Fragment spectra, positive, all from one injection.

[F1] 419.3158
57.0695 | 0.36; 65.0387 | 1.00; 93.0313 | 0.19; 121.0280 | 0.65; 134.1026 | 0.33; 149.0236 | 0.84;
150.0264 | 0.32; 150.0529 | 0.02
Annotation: Neutral formula C26H42O4 ([M+H]+); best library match Diisononyl phthalate, SMILES c1(C(=O)OCCCCCCC(C)C)ccccc1C(=O)OCCCCCCC(C)C. No standard was run, so an isomer is possible. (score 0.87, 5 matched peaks). It comes off at 9.8 min.
Peaks:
- 57.0695 C4H9+
- 65.0387 C5H5+
- 121.0280 C7H5O2+
- 149.0236 C8H5O3+

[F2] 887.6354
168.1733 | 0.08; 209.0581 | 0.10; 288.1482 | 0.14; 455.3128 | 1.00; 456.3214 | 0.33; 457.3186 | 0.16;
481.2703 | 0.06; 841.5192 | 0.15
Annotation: Composition C54H88NaO8+; not identified further. It comes off at 9.8 min.
Peaks:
- 209.0581 C12H10NaO2+
- 288.1482 C19H21NaO+•

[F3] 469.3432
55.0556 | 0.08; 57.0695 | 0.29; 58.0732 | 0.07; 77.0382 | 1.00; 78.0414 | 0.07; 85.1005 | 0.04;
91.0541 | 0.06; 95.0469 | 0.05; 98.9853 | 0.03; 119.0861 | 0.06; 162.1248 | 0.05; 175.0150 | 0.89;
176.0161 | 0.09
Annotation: Composition C27H50O4P+; not identified further. Class: Organic phosphoric acids and derivatives. It comes off at 9.8 min.
Peaks:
- 57.0695 C4H9+
- 77.0382 C6H5+
- 85.1005 C6H13+
- 91.0541 C7H7+
- 119.0861 C9H11+
- 175.0150 C6H8O4P+

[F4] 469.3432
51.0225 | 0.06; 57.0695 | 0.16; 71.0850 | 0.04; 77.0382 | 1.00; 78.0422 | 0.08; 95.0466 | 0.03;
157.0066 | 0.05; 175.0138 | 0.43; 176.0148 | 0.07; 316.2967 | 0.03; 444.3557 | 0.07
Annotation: Likely formula C27H49O4P ([M+H]+, ion C27H50O4P+). Class: Organic phosphoric acids and derivatives. It comes off at 9.9 min.
Peaks:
- 51.0225 C4H3+
- 57.0695 C4H9+
- 77.0382 C6H5+

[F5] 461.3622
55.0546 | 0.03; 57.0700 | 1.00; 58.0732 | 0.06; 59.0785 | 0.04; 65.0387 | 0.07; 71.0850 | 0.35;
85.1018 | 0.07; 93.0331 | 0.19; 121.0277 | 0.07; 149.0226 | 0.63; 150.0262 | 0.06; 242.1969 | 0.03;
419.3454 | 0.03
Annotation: Composition C29H49O4+; not identified further. Class: Benzene and substituted derivatives. It comes off at 10.3 min.
Peaks:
- 57.0700 C4H9+
- 65.0387 C5H5+
- 71.0850 C5H11+
- 85.1018 C6H13+
- 93.0331 C6H5O+
- 121.0277 C7H5O2+
- 149.0226 C8H5O3+

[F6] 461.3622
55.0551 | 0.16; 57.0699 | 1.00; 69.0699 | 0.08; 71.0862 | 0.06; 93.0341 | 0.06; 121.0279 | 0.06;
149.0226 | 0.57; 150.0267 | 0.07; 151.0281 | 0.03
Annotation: Composition C29H49O4+; not identified further. Class: Benzene and substituted derivatives. It comes off at 10.4 min.
Peaks:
- 55.0551 C4H7+
- 57.0699 C4H9+
- 69.0699 C5H9+
- 71.0862 C5H11+
- 93.0341 C6H5O+
- 121.0279 C7H5O2+
- 149.0226 C8H5O3+

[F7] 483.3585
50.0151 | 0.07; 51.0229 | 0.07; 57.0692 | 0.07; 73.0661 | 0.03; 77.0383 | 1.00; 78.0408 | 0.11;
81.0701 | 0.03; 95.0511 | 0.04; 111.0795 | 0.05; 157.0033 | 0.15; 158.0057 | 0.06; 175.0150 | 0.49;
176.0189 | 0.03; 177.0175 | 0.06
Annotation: Composition C28H52O4P+; not identified further. Class: Organic phosphoric acids and derivatives. It comes off at 10.4 min.
Peaks:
- 51.0229 C4H3+
- 57.0692 C4H9+
- 77.0383 C6H5+
- 111.0795 C7H11O+
- 175.0150 C6H8O4P+

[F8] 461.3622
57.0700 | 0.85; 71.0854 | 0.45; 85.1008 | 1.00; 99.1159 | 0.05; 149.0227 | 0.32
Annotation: Composition C29H49O4+; not identified further. Class: Benzene and substituted derivatives. It comes off at 10.4 min.
Peaks:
- 57.0700 C4H9+
- 71.0854 C5H11+
- 85.1008 C6H13+
- 99.1159 C7H15+
- 149.0227 C8H5O3+

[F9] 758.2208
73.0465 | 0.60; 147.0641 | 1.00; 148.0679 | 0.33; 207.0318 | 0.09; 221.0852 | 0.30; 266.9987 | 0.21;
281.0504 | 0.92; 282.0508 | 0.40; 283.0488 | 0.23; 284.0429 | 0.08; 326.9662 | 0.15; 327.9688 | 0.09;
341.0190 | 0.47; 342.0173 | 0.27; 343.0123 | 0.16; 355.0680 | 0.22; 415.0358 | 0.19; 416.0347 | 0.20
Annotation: No confident match or formula. It comes off at 10.5 min.

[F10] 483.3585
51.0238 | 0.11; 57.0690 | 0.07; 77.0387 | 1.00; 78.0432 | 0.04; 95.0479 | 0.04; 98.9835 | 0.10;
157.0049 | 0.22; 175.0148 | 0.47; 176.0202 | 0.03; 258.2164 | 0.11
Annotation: Composition C28H52O4P+; not identified further. Class: Organic phosphoric acids and derivatives. It comes off at 10.5 min.
Peaks:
- 51.0238 C4H3+
- 57.0690 C4H9+
- 77.0387 C6H5+
- 98.9835 H4O4P+
- 157.0049 C6H6O3P+
- 175.0148 C6H8O4P+

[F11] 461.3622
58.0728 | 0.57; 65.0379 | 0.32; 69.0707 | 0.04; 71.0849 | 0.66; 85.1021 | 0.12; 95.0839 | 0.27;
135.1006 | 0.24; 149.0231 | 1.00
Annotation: Composition C29H49O4+; not identified further. Class: Benzene and substituted derivatives. It comes off at 10.7 min.
Peaks:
- 65.0379 C5H5+
- 69.0707 C5H9+
- 71.0849 C5H11+
- 85.1021 C6H13+
- 135.1006 C6H15O3+
- 149.0231 C8H5O3+

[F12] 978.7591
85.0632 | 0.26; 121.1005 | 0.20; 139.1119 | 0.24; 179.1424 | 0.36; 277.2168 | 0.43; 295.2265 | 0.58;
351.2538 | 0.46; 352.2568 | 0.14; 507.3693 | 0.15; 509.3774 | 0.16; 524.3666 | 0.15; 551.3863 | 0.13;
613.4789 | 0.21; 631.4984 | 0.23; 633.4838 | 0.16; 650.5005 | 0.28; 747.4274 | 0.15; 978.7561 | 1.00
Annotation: Composition C57H104NO11+; not identified further. This ion alone may not settle the call. It comes off at 11.2 min.
Peaks:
- 121.1005 C9H13+
- 139.1119 C9H15O+
- 179.1424 C12H19O+
- 277.2168 C18H29O2+
- 295.2265 C18H31O3+
- 351.2538 C21H35O4+
- 507.3693 C30H51O6+
- 509.3774 C37H49O+
- 613.4789 C39H65O5+
- 650.5005 C38H68NO7+
- 978.7561 C57H104NO11+ (precursor)

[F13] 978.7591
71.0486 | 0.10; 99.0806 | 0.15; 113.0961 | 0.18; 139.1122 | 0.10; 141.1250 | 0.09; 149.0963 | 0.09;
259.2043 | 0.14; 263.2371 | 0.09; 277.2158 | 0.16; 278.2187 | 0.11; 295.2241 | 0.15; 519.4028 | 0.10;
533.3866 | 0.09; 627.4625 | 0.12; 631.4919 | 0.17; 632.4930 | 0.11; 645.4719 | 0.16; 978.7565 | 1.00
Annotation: Composition C57H104NO11+; not identified further. This ion alone may not settle the call. It comes off at 11.4 min.
Peaks:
- 71.0486 C4H7O+
- 99.0806 C6H11O+
- 113.0961 C7H13O+
- 139.1122 C9H15O+
- 149.0963 C10H13O+
- 259.2043 C18H27O+
- 263.2371 C18H31O+
- 277.2158 C18H29O2+
- 519.4028 C32H55O5+
- 631.4919 C39H67O6+
- 645.4719 C39H65O7+
- 978.7565 C57H104NO11+ (precursor)

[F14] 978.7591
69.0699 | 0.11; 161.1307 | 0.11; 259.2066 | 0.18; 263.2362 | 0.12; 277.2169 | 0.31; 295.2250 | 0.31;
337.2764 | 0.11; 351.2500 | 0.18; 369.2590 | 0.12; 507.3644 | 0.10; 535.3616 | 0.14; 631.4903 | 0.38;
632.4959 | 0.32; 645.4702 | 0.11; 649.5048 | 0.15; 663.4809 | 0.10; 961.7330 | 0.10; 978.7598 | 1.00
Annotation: Composition C57H104NO11+; not identified further. Class: Glycerolipids. This ion alone may not settle the call. It comes off at 11.5 min.
Peaks:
- 69.0699 C5H9+
- 259.2066 C18H27O+
- 263.2362 C18H31O+
- 277.2169 C18H29O2+
- 295.2250 C18H31O3+
- 337.2764 C24H35N+•
- 369.2590 C28H33+
- 507.3644 C37H47O+
- 631.4903 C39H67O6+
- 645.4702 C39H65O7+
- 649.5048 C39H69O7+
- 663.4809 C39H67O8+
- 961.7330 C57H101O11+ loss of NH3
- 978.7598 C57H104NO11+ (precursor)

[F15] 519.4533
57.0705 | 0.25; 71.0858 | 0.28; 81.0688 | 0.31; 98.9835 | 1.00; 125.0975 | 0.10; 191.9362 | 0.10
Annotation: Composition C30H64O4P+; not identified further. Class: Organic phosphoric acids and derivatives. It comes off at 11.6 min.
Peaks:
- 57.0705 C4H9+
- 71.0858 C5H11+
- 98.9835 H4O4P+

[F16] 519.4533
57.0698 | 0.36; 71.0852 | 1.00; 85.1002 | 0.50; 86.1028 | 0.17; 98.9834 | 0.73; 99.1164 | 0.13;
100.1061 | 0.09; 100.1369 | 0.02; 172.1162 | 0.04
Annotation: Composition C30H64O4P+; not identified further. It comes off at 11.6 min.
Peaks:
- 57.0698 C4H9+
- 71.0852 C5H11+
- 85.1002 C6H13+
- 98.9834 H4O4P+
- 99.1164 C7H15+

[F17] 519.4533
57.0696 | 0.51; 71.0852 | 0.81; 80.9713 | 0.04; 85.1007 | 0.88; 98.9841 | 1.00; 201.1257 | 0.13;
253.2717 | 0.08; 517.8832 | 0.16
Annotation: Likely formula C30H63O4P ([M+H]+, ion C30H64O4P+). Class: Organic phosphoric acids and derivatives. It comes off at 11.6 min.
Peaks:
- 57.0696 C4H9+
- 71.0852 C5H11+
- 85.1007 C6H13+
- 98.9841 H4O4P+
Structure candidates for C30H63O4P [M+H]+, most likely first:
- tris(3,7-dimethyloctyl) phosphate, CC(C)CCCC(C)CCOP(=O)(OCCC(C)CCCC(C)C)OCCC(C)CCCC(C)C: 6%
- tris-decyl phosphate, CCCCCCCCCCOP(=O)(OCCCCCCCCCC)OCCCCCCCCCC: 5%
- not listed: 89%

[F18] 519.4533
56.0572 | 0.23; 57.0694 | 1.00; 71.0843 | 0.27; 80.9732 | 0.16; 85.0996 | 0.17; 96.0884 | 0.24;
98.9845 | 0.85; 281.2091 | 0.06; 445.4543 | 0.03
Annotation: Likely formula C30H63O4P ([M+H]+, ion C30H64O4P+). Class: Organic phosphoric acids and derivatives. It comes off at 11.7 min.
Peaks:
- 57.0694 C4H9+
- 80.9732 H2O3P+
- 98.9845 H4O4P+
Structure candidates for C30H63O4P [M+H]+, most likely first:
- tris(3,7-dimethyloctyl) phosphate, CC(C)CCCC(C)CCOP(=O)(OCCC(C)CCCC(C)C)OCCC(C)CCCC(C)C: 6%
- tris-decyl phosphate, CCCCCCCCCCOP(=O)(OCCCCCCCCCC)OCCCCCCCCCC: 5%
- not listed: 89%

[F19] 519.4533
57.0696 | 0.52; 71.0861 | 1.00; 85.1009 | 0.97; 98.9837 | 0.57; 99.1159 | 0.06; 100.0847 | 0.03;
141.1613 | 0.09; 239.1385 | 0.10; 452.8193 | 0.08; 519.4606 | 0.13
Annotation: Likely formula C30H63O4P ([M+H]+, ion C30H64O4P+). Class: Organic phosphoric acids and derivatives. It comes off at 11.7 min.
Peaks:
- 57.0696 C4H9+
- 71.0861 C5H11+
- 85.1009 C6H13+
- 98.9837 H4O4P+
- 99.1159 C7H15+
Structure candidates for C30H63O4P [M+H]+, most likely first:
- tris(3,7-dimethyloctyl) phosphate, CC(C)CCCC(C)CCOP(=O)(OCCC(C)CCCC(C)C)OCCC(C)CCCC(C)C: 6%
- tris-decyl phosphate, CCCCCCCCCCOP(=O)(OCCCCCCCCCC)OCCCCCCCCCC: 5%
- not listed: 89%

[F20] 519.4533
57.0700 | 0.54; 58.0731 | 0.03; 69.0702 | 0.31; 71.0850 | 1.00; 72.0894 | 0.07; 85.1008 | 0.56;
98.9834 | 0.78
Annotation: Composition C30H64O4P+; not identified further. Class: Organic phosphoric acids and derivatives. It comes off at 11.7 min.
Peaks:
- 57.0700 C4H9+
- 69.0702 C5H9+
- 71.0850 C5H11+
- 85.1008 C6H13+
- 98.9834 H4O4P+

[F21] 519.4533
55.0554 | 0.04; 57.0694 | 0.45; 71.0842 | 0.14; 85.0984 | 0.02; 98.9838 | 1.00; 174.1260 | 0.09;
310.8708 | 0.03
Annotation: Composition C30H64O4P+; not identified further. Class: Organic phosphoric acids and derivatives. It comes off at 11.7 min.
Peaks:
- 57.0694 C4H9+
- 98.9838 H4O4P+

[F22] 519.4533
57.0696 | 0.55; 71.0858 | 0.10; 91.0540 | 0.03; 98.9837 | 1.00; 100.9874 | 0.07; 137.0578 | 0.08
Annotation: Composition C30H64O4P+; not identified further. It comes off at 11.7 min.
Peaks:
- 57.0696 C4H9+
- 71.0858 C5H11+
- 98.9837 H4O4P+

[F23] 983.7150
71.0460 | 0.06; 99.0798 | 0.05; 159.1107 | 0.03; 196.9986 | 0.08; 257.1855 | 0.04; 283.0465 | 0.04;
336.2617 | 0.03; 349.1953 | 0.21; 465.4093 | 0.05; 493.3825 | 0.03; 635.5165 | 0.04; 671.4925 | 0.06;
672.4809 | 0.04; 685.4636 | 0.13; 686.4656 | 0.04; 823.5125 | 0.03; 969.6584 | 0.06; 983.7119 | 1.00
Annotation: No confident match or formula. It comes off at 11.7 min.

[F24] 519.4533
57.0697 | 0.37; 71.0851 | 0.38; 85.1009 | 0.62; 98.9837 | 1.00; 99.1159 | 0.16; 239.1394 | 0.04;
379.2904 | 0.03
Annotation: Likely formula C30H63O4P ([M+H]+, ion C30H64O4P+). Class: Organic phosphoric acids and derivatives. It comes off at 11.7 min.
Peaks:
- 57.0697 C4H9+
- 71.0851 C5H11+
- 85.1009 C6H13+
- 98.9837 H4O4P+
- 99.1159 C7H15+
- 239.1394 C10H24O4P+
Structure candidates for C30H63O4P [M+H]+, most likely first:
- tris(3,7-dimethyloctyl) phosphate, CC(C)CCCC(C)CCOP(=O)(OCCC(C)CCCC(C)C)OCCC(C)CCCC(C)C: 6%
- tris-decyl phosphate, CCCCCCCCCCOP(=O)(OCCCCCCCCCC)OCCCCCCCCCC: 5%
- not listed: 89%

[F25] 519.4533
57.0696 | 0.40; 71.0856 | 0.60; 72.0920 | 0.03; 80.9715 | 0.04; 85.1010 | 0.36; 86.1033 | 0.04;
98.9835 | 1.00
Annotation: Composition C30H64O4P+; not identified further. Class: Organic phosphoric acids and derivatives. It comes off at 11.7 min.
Peaks:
- 57.0696 C4H9+
- 71.0856 C5H11+
- 85.1010 C6H13+
- 98.9835 H4O4P+

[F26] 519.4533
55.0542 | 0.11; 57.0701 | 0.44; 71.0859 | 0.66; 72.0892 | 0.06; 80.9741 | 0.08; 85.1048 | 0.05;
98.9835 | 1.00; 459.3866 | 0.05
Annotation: Likely formula C30H63O4P ([M+H]+, ion C30H64O4P+). Class: Organic phosphoric acids and derivatives. It comes off at 11.7 min.
Peaks:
- 55.0542 C4H7+
- 57.0701 C4H9+
- 71.0859 C5H11+
- 80.9741 H2O3P+
- 98.9835 H4O4P+
Structure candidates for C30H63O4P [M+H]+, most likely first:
- tris(3,7-dimethyloctyl) phosphate, CC(C)CCCC(C)CCOP(=O)(OCCC(C)CCCC(C)C)OCCC(C)CCCC(C)C: 6%
- tris-decyl phosphate, CCCCCCCCCCOP(=O)(OCCCCCCCCCC)OCCCCCCCCCC: 5%
- not listed: 89%

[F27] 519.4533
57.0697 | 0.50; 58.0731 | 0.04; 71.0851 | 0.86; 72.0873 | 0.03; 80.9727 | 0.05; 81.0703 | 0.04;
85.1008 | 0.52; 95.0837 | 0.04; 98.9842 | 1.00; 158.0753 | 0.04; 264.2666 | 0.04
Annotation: Composition C30H64O4P+; not identified further. Class: Organic phosphoric acids and derivatives. It comes off at 11.8 min.
Peaks:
- 57.0697 C4H9+
- 71.0851 C5H11+
- 80.9727 H2O3P+
- 81.0703 C6H9+
- 85.1008 C6H13+
- 98.9842 H4O4P+

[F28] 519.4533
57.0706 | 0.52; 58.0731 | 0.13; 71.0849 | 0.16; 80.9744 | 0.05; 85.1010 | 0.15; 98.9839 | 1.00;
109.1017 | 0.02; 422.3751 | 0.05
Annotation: Likely formula C30H63O4P ([M+H]+, ion C30H64O4P+). Class: Organic phosphoric acids and derivatives. It comes off at 11.8 min.
Peaks:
- 57.0706 C4H9+
- 71.0849 C5H11+
- 80.9744 H2O3P+
- 85.1010 C6H13+
- 98.9839 H4O4P+
Structure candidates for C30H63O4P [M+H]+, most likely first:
- tris(3,7-dimethyloctyl) phosphate, CC(C)CCCC(C)CCOP(=O)(OCCC(C)CCCC(C)C)OCCC(C)CCCC(C)C: 6%
- tris-decyl phosphate, CCCCCCCCCCOP(=O)(OCCCCCCCCCC)OCCCCCCCCCC: 5%
- not listed: 89%

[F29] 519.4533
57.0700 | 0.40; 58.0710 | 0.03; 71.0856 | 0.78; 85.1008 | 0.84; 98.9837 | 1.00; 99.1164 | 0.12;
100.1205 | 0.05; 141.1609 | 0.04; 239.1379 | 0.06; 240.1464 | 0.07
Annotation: Composition C30H64O4P+; not identified further. Class: Organic phosphoric acids and derivatives. It comes off at 11.8 min.
Peaks:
- 57.0700 C4H9+
- 71.0856 C5H11+
- 85.1008 C6H13+
- 98.9837 H4O4P+
- 99.1164 C7H15+

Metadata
Source: Tunicata
Acquired on: 6545 Q-TOF LC/MS
Preparation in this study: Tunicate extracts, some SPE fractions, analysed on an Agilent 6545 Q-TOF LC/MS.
Method: Agilent 6545 Q-TOF LC/MS
Material: tunicate
Study: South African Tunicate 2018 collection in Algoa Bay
